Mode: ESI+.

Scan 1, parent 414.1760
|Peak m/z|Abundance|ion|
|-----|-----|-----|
|87.0442|48|C4H7O2+|
|89.0598|32|C4H9O2+|
|101.0598|100|C5H9O2+|
|103.0391|30|C4H7O3+|
|117.0547|11|C5H9O3+|
|131.0704|23|C6H11O3+|
|133.0860|28|C6H13O3+|
|141.0911|71|C8H13O2+|
|315.1594|12||
|319.1178|12|C17H19O6+ (loss of C2H9NO3)|
|333.1333|16|C18H21O6+ (loss of CH7NO3)|
|333.1703|12||
|351.1441|15|C18H23O7+ (loss of CH5NO2)|
|361.1273|14||
|361.1655|18||
|379.1387|28|C19H23O8+ (loss of H2O + NH3)|
|379.1767|18||
|397.1492|15|C19H25O9+ (loss of NH3)|
Call: C19H28NO9+; most likely C19H24O9 as [M+NH4]+. No structure assigned. Estimated probability 0.98. It comes off at 5.4 min.

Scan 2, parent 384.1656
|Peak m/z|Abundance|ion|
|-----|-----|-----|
|99.0442|12|C5H7O2+|
|101.0599|100|C5H9O2+|
|103.0391|23|C4H7O3+|
|117.0547|49|C5H9O3+|
|127.0755|93|C7H11O2+|
|161.0811|15|C7H13O4+|
|275.1279|9|C16H19O4+|
|285.1489|10||
|289.1074|10|C16H17O5+ (loss of C2H9NO3)|
|303.1230|14|C17H19O5+ (loss of CH7NO3)|
|303.1594|15||
|321.1335|15|C17H21O6+ (loss of CH5NO2)|
|331.1175|11|C18H19O6+ (loss of 2 H2O + NH3)|
|331.1544|17||
|349.1282|27|C18H21O7+ (loss of H2O + NH3)|
|349.1656|25||
|367.1384|20|C18H23O8+ (loss of NH3)|
|367.1766|15||
Call: C18H26NO8+; most likely C18H22O8 as [M+NH4]+. No structure assigned. Estimated probability 0.97. It comes off at 5.4 min.

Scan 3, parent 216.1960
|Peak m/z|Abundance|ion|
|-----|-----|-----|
|104.0707|19|C4H10NO2+|
|142.1591|66|C9H20N+ (loss of C3H6O2)|
|216.1960|100|C12H26NO2+ (precursor)|
Call: C12H26NO2+; most likely C12H25NO2 as [M+H]+. No structure assigned. Class: Carboxylic acids and derivatives. Estimated probability 0.99. It comes off at 5.4 min.

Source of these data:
Source given for the study: Ocean Environmental Samples
Acquired on: Q Exactive
Study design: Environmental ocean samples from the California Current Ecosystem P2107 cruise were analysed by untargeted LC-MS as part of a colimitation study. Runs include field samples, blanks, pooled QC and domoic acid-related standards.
Method: Q Exactive
Project: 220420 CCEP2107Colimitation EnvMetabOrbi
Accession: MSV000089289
